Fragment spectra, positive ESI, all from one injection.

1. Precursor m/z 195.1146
55.0549 2 C4H7+
57.0706 4 C4H9+
64.9793 1
69.0705 8 C5H9+
71.0861 3 C5H11+
82.9899 1
83.0861 2 C6H11+
107.0260 1
111.0209 1 C2H8O3P+
111.1172 1
121.0415 5
123.0207 2 C3H8O3P+
125.0364 16 C3H10O3P+
135.0570 3
137.0363 5 C4H10O3P+
139.0519 15 C4H12O3P+
141.0827 1
151.0520 2 C5H12O3P+
153.0676 6 C5H14O3P+
159.0936 1
167.0835 1 C6H16O3P+
177.1040 4
195.1145 100 C8H20O3P+ precursor
What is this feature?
Likely formula C8H19O3P ([M+H]+, ion C8H20O3P+). Class: Organic phosphonic acids and derivatives. RT = 390 s.
Chance of each structure for C8H19O3P [M+H]+: Octylphosphonic acid, CCCCCCCCP(=O)(O)O, p=27%; other, p=73%

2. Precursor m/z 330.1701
57.0706 4 C4H9+
74.0971 44 C4H12N+
79.9507 3
95.0495 3 C6H7O+
105.0702 4 C8H9+
110.0609 3 C6H8NO+
137.0607 3 C8H9O2+
150.0553 4 C8H8NO2+
164.0701 5
218.2077 7
218.2324 7
224.2664 3
249.0754 3
265.0480 3
270.1487 19
275.7213 3
284.1636 8
286.1836 4
303.3355 4
312.1599 36 C19H22NO3+
321.0546 4
330.1697 100 C19H24NO4+ precursor
Which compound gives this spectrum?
The ion is C19H24NO4+. RT = 173 s

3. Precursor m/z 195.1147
57.0706 26 C4H9+
64.9794 3
69.0706 2 C5H9+
71.0862 30 C5H11+
79.0545 1
82.9899 11 H4O3P+
89.0599 1
91.0548 1
93.0702 2 C7H9+
105.0700 1
107.0858 3 C8H11+
121.0647 1
121.1011 3
135.0435 1
135.0802 2
135.1165 3
137.0964 4
139.0517 4 C4H12O3P+
149.0959 3
149.1325 1
153.0676 2 C5H14O3P+
159.1165 1
165.0697 1
167.0848 2
177.0901 1
177.1272 2
180.0933 2
195.1150 100 C8H20O3P+ precursor
Which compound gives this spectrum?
Likely formula C8H19O3P ([M+H]+, ion C8H20O3P+). Class: Organic phosphonic acids and derivatives. RT = 354 s

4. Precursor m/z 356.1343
57.0706 8 C4H9+
74.0971 100 C4H12N+
114.0918 7 C6H12NO+
117.0549 9 C5H9O3+
151.0749 4 C9H11O2+
160.0464 4
163.0761 4 C10H11O2+
201.0913 6 C13H13O2+
205.0872 4 C12H13O3+
218.0828 4 C12H12NO3+
219.9316 10
220.0969 6 C12H14NO3+
232.0971 5 C13H14NO3+
246.1137 5 C14H16NO3+
247.0988 4
250.1076 4 C13H16NO4+
276.1223 4
278.1031 6 C14H16NO5+
292.0839 5
292.1181 5 C15H18NO5+
293.1016 4
310.0938 5 C14H16NO7+
310.1289 8 C15H20NO6+
320.1141 8 C16H18NO6+
338.1236 19 C16H20NO7+
338.1666 4
338.2125 4
356.1394 5 C16H22NO8+ precursor
Which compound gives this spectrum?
The ion is C16H22NO8+. RT = 178 s

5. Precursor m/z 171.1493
55.0549 12 C4H7+
57.0341 3
61.0290 4
67.0548 7 C5H7+
69.0704 9 C5H9+
71.0498 19 C4H7O+
72.0450 87 C3H6NO+
81.0704 4 C6H9+
83.0861 28 C6H11+
89.0714 100 C3H9N2O+
89.9403 5
93.0703 9 C7H9+
95.0860 47 C7H11+
97.0652 4
107.0863 8 C8H11+
107.9508 5
109.1012 10 C8H13+
115.0545 7
125.9610 4
128.0623 5
130.9666 9
135.1168 5
143.0497 10
143.0853 12
148.9771 22
153.1276 6
156.0937 19
171.1493 90 C9H19N2O+ precursor
Best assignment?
Likely formula C9H18N2O ([M+H]+, ion C9H19N2O+). RT = 333 s

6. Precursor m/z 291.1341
124.0760 100 C7H10NO+
131.0860 4 C10H11+
136.0766 6 C8H10NO+
143.0861 5 C11H11+
145.1010 6 C11H13+
157.1018 7 C12H13+
161.0961 5 C11H13O+
168.0672 6
173.0966 6 C12H13O+
185.0961 7 C13H13O+
189.0915 5 C12H13O2+
199.0764 4 C13H11O2+
199.1116 8 C14H15O+
202.1230 6 C13H16NO+
203.1067 6 C13H15O2+
217.0976 5 C12H13N2O2+
217.1235 5 C14H17O2+
227.1082 5
228.1030 4 C14H14NO2+
229.1331 4
230.1056 4
231.1005 6
245.0821 5 C14H13O4+
245.1290 83 C14H17N2O2+
246.1128 7 C14H16NO3+
247.1461 6
273.1194 6
291.1342 51 C15H19N2O4+ precursor
What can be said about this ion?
Likely formula C15H18N2O4 ([M+H]+, ion C15H19N2O4+). RT = 200 s

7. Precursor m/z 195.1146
55.0549 2 C4H7+
57.0706 3 C4H9+
64.9793 1
69.0705 7 C5H9+
71.0862 3 C5H11+
83.0861 2 C6H11+
107.0260 1
111.0208 1 C2H8O3P+
111.1169 1
121.0415 5
123.0208 2 C3H8O3P+
125.0364 17 C3H10O3P+
135.0570 3
137.0363 4 C4H10O3P+
139.0519 15 C4H12O3P+
151.0520 2 C5H12O3P+
153.0675 6 C5H14O3P+
159.0935 1
165.0678 1
167.0831 1 C6H16O3P+
177.1040 4
195.1145 100 C8H20O3P+ precursor
Annotation?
Likely formula C8H19O3P ([M+H]+, ion C8H20O3P+). Class: Organic phosphonic acids and derivatives. RT = 384 s.
Chance of each structure for C8H19O3P [M+H]+: Octylphosphonic acid, CCCCCCCCP(=O)(O)O, p=27%; other, p=73%

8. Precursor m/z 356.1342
57.0706 7 C4H9+
72.0813 4 C4H10N+
74.0971 100 C4H12N+
95.0495 4 C6H7O+
96.0452 3
119.0861 4
124.0759 5 C7H10NO+
137.0599 4
147.0806 4
151.0752 4
166.0872 4
179.0712 4 C10H11O3+
229.0848 4
232.0959 7
241.0831 4
248.1285 5 C14H18NO3+
266.1018 4
274.1091 4 C15H16NO4+
275.0921 3
278.1030 6 C14H16NO5+
292.1189 12 C15H18NO5+
293.1054 5
306.0948 4
310.1303 4
320.1125 8
324.1062 4
338.1224 11
338.1637 5
Identity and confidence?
The ion is C16H22NO8+. RT = 173 s

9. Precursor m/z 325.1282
59.0499 100 C3H7O+
74.0971 51
75.1004 12
89.0603 27 C4H9O2+
117.0915 12 C6H13O2+
119.0860 11 C9H11+
145.1015 12 C11H13+
147.0809 15 C10H11O+
159.0812 11 C11H11O+
161.0961 11 C11H13O+
163.0752 12 C10H11O2+
171.1169 11 C13H15+
173.0962 23 C12H13O+
177.0914 11 C11H13O2+
187.1125 14 C13H15O+
189.0912 12 C12H13O2+
191.1068 14 C12H15O2+
201.0918 16 C13H13O2+
205.0857 10 C12H13O3+
215.1079 21 C14H15O2+
217.8812 17
219.1019 18 C13H15O3+
233.1178 13 C14H17O3+
243.1023 11 C15H15O3+
261.1123 20 C15H17O4+
279.1254 15
307.1176 16
325.1298 17 C16H21O7+ precursor
Annotation?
Likely formula C16H20O7 ([M+H]+, ion C16H21O7+). RT = 221 s

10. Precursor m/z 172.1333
55.0550 4
57.0342 2
59.0499 6 C3H7O+
67.0549 69 C5H7+
69.0706 2
71.0498 3
81.0705 7 C6H9+
83.0861 8 C6H11+
85.0653 3
89.9404 4
91.0547 3
93.0704 3
95.0861 7 C7H11+
107.9508 3
109.1015 100 C8H13+
111.0809 3
119.0858 7 C9H11+
125.9611 2
130.9667 3
137.0962 5 C9H13O+
148.9771 11
155.1067 7 C9H15O2+
Identity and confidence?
Likely formula C9H14O2 ([M+NH4]+, ion C9H18NO2+). RT = 301 s

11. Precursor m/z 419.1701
57.0705 54 C4H9+
71.0862 100 C5H11+
74.0970 71
83.0497 17 C5H7O+
85.1017 57 C6H13+
109.0651 21 C7H9O+
119.0856 18 C9H11+
123.0807 17 C8H11O+
149.0233 94 C8H5O3+
151.0755 20 C9H11O2+
159.0800 17 C11H11O+
171.1165 18 C13H15+
197.0967 16 C14H13O+
199.1120 15 C14H15O+
201.0912 21 C13H13O2+
209.1327 18 C16H17+
211.1120 23 C15H15O+
223.1120 16 C16H15O+
225.1268 25
239.1440 17 C17H19O+
241.1215 17
267.1364 16
281.1525 19
309.1467 25
337.1421 18
355.1533 19
373.1635 18
401.1566 25
What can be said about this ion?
The ion is C22H27O8+. RT = 310 s

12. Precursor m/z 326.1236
57.0707 12 C4H9+
74.0971 100 C4H12N+
110.0605 11 C6H8NO+
138.0921 12 C8H12NO+
145.1013 13 C11H13+
163.0761 12 C10H11O2+
176.1078 14 C11H14NO+
178.0870 11 C10H12NO2+
191.1070 11 C12H15O2+
192.1021 12 C11H14NO2+
202.0875 14 C12H12NO2+
206.0818 12 C11H12NO3+
216.1037 11
218.1182 14 C13H16NO2+
220.0978 18 C12H14NO3+
234.1135 21 C13H16NO3+
236.1301 11
248.0938 11
248.1289 10 C14H18NO3+
262.1064 29
266.1030 20 C13H16NO5+
280.1188 23 C14H18NO5+
290.1040 17 C15H16NO5+
290.1380 11
308.1138 48 C15H18NO6+
308.1495 13
308.1858 16
326.1238 27 C15H20NO7+ precursor
Best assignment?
Likely formula C15H19NO7 ([M+H]+, ion C15H20NO7+). RT = 172 s

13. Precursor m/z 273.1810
83.0499 4 C5H7O+
83.0862 4
96.0817 9 C6H10N+
111.0444 14 C6H7O2+
114.0916 100 C6H12NO+
115.0765 6 C6H11O2+
128.1076 6 C7H14NO+
131.0866 5 C10H11+
131.1183 5 C6H15N2O+
143.0865 7 C11H11+
155.0865 5 C12H11+
157.1009 10 C12H13+
171.0815 6
171.1174 6
173.0964 4
183.1180 4
185.0957 12
196.1337 5 C11H18NO2+
199.0767 6
199.1105 10
213.0923 7
224.1274 10
227.0709 4
227.1070 15
227.1443 5
241.1561 8 C12H21N2O3+
245.1222 4
255.1085 7
Annotation?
The ion is C13H25N2O4+. Class: Fatty Acyls. RT = 191 s

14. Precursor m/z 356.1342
57.0706 8 C4H9+
74.0970 100 C4H12N+
98.0606 4 C5H8NO+
110.0605 4 C6H8NO+
151.0754 5 C9H11O2+
159.1169 4 C12H15+
203.1069 5 C13H15O2+
218.0816 4 C12H12NO3+
220.0979 4 C12H14NO3+
232.0972 7 C13H14NO3+
234.0765 5 C12H12NO4+
247.0953 5
250.1088 4 C13H16NO4+
252.1221 9
260.0971 4
264.0890 5
274.1090 6 C15H16NO4+
275.0914 7 C15H15O5+
278.1039 4 C14H16NO5+
292.0851 6
292.1197 9 C15H18NO5+
293.1034 4 C15H17O6+
294.1344 4 C15H20NO5+
296.1148 8 C14H18NO6+
310.1303 5 C15H20NO6+
320.1150 11
321.0980 5 C16H17O7+
338.1228 14
What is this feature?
The ion is C16H22NO8+. RT = 162 s

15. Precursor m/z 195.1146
57.0706 11 C4H9+
69.0706 5 C5H9+
71.0863 7 C5H11+
79.0549 3 C6H7+
81.0706 3 C6H9+
83.0862 4 C6H11+
93.0707 8 C7H9+
107.0861 8 C8H11+
109.1017 4 C8H13+
111.0806 3
119.0860 5
121.0419 4
121.0653 3
121.1015 15
125.0365 9 C3H10O3P+
135.0807 6
135.1172 8
137.0361 6 C4H10O3P+
137.0961 17
139.0519 20 C4H12O3P+
149.0968 5
149.1331 6
153.0914 3
159.1173 3
165.0700 4
177.1276 6
180.0938 3
195.1154 100 C8H20O3P+ precursor
Which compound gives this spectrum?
Likely formula C8H19O3P ([M+H]+, ion C8H20O3P+). Class: Organic phosphonic acids and derivatives. RT = 362 s

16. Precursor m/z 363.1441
74.0971 46
145.1015 43 C11H13+
157.1011 57 C12H13+
171.1171 46 C13H15+
173.0963 52 C12H13O+
183.1174 44 C14H15+
185.0973 48 C13H13O+
187.0755 41 C12H11O2+
187.1118 44 C13H15O+
197.0965 42 C14H13O+
199.1121 55 C14H15O+
211.1122 54 C15H15O+
213.0913 40 C14H13O2+
213.1278 41 C15H17O+
215.1064 57
225.1278 47 C16H17O+
229.1232 59 C15H17O2+
239.1076 41 C16H15O2+
243.0999 51
253.1226 41 C17H17O2+
257.1179 56 C16H17O3+
271.0975 46 C16H15O4+
271.1337 77 C17H19O3+
299.1287 67 C18H19O4+
317.1396 66 C18H21O5+
345.1343 49 C19H21O6+
345.1787 45
363.1465 100 C19H23O7+ precursor
Best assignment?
Likely formula C19H22O7 ([M+H]+, ion C19H23O7+). RT = 243 s.
Chance of each structure for C19H22O7 [M+H]+: Nagilactone C, CC(C)c1oc(=O)cc2c1C(O)C1OC(=O)C3(C)C(O)C4OC4C2(C)C13, p=28%; other, p=72%

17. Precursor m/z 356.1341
57.0705 11 C4H9+
74.0970 100 C4H12N+
91.0576 4
105.0701 7 C8H9+
129.0697 4 C10H9+
140.0711 6 C7H10NO2+
159.0802 5 C11H11O+
165.0540 5
175.0756 6 C11H11O2+
189.0891 5
190.0861 5 C11H12NO2+
201.0917 6 C13H13O2+
203.1060 7
206.0824 5 C11H12NO3+
218.0831 4
220.0974 6 C12H14NO3+
236.0934 6 C12H14NO4+
260.0938 5
264.0899 7
274.1081 6 C15H16NO4+
278.1013 6
292.1185 13 C15H18NO5+
296.1132 5 C14H18NO6+
303.3223 4
310.1279 10
320.1138 12 C16H18NO6+
338.1236 8 C16H20NO7+
356.1394 5 C16H22NO8+ precursor
What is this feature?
The ion is C16H22NO8+. RT = 154 s

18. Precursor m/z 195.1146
55.0550 2 C4H7+
57.0706 4 C4H9+
64.9793 1
69.0705 8 C5H9+
71.0862 3 C5H11+
82.9897 1
83.0861 2 C6H11+
107.0262 1
111.0210 2 C2H8O3P+
111.1175 1
121.0415 5
123.0208 2 C3H8O3P+
125.0364 16 C3H10O3P+
135.0570 3
137.0362 5 C4H10O3P+
139.0519 14 C4H12O3P+
141.0830 1
151.0519 2 C5H12O3P+
153.0676 6 C5H14O3P+
159.0936 1
165.0679 1 C6H14O3P+
167.0834 1 C6H16O3P+
177.1041 4
195.1145 100 C8H20O3P+ precursor
Identity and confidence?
Likely formula C8H19O3P ([M+H]+, ion C8H20O3P+). Class: Organic phosphonic acids and derivatives. RT = 396 s.
Chance of each structure for C8H19O3P [M+H]+: Octylphosphonic acid, CCCCCCCCP(=O)(O)O, p=27%; other, p=73%

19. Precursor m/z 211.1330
69.0702 4 C5H9+
71.0499 14 C4H7O+
81.0704 3
95.0859 8 C7H11+
105.0699 2
107.0856 5 C8H11+
109.0647 3
109.1011 3
111.0445 21 C6H7O2+
111.0800 3
113.0592 4 C6H9O2+
119.0850 2
123.0807 100 C8H11O+
123.1164 4
125.0963 18 C8H13O+
127.0752 3
133.1013 2
141.0905 4 C8H13O2+
151.0744 3
151.1119 16 C10H15O+
153.0911 79 C9H13O2+
165.1278 11 C11H17O+
169.1006 3
169.1218 2
183.1163 4
193.1225 9 C12H17O2+
193.1565 3
211.1321 80 C12H19O3+ precursor
Identity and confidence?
The ion is C12H19O3+. RT = 368 s

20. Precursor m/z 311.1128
74.0970 19
83.0495 17 C5H7O+
89.0603 100 C4H9O2+
107.0855 17 C8H11+
109.0647 18 C7H9O+
119.0857 17 C9H11+
131.0858 15 C10H11+
133.0858 18 C6H13O3+
133.1010 20 C10H13+
135.0804 17 C9H11O+
145.1012 17 C11H13+
147.0803 19 C10H11O+
159.0806 24 C11H11O+
161.0959 23 C11H13O+
163.0746 28
173.0960 21 C12H13O+
175.1114 18 C12H15O+
177.0908 29 C11H13O2+
191.1066 18 C12H15O2+
201.0907 22
203.1068 22 C13H15O2+
205.0853 34
218.0495 21
219.1005 41
229.0860 17 C14H13O3+
247.0965 39 C14H15O4+
265.1092 22
293.1041 17
Which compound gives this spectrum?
Likely formula C15H18O7 ([M+H]+, ion C15H19O7+). RT = 195 s

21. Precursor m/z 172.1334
55.0550 4 C4H7+
59.0498 5 C3H7O+
67.0549 68 C5H7+
69.0706 2
71.0499 3
81.0704 8 C6H9+
83.0862 8 C6H11+
85.0653 3
89.9403 3
91.0548 3
93.0704 3
95.0860 7 C7H11+
107.9508 2
109.1016 100 C8H13+
111.0807 4 C7H11O+
119.0859 6 C9H11+
130.9668 3
137.0965 5 C9H13O+
148.9772 10
155.1068 7 C9H15O2+
Identity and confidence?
Likely formula C9H14O2 ([M+NH4]+, ion C9H18NO2+). RT = 204 s

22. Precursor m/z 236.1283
57.0342 2 C3H5O+
59.0305 1
59.0335 1
63.9360 1
69.0707 5 C5H9+
76.9230 1
91.0538 1 C7H7+
94.0655 1 C6H8N+
97.0652 13 C6H9O+
119.0856 1 C9H11+
134.0602 1 C8H8NO+
134.0962 4 C9H12N+
138.0914 1 C8H12NO+
140.0701 1 C7H10NO2+
148.1123 1 C10H14N+
162.0910 5 C10H12NO+
162.1279 5 C11H16N+
163.0994 3 C10H13NO+•
164.1081 1 C10H14NO+
172.1125 1 C12H14N+
176.1064 5
190.0858 1
190.1226 10 C12H16NO+
191.1306 16 C12H17NO+•
192.1385 6 C12H18NO+
208.1331 1 C12H18NO2+
218.1183 6 C13H16NO2+
236.1282 100 C13H18NO3+ precursor
Annotation?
The ion is C13H18NO3+. RT = 296 s

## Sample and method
Source given for the study: environmental samples
Instrument: Q Exactive HF
Preparation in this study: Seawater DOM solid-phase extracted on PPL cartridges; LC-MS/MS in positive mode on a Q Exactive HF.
Sample metadata: setting: ocean cast 12; material: seawater dissolved organic matter; method: LC-MS/MS positive mode, Q Exactive HF; extract: PPL solid-phase extraction
Project: LC-MS/MS based non-targeted metabolomics from PPL solid-phase-extracted DOM from EXPORTS
Keywords: DOM, LC-MS/MS
MassIVE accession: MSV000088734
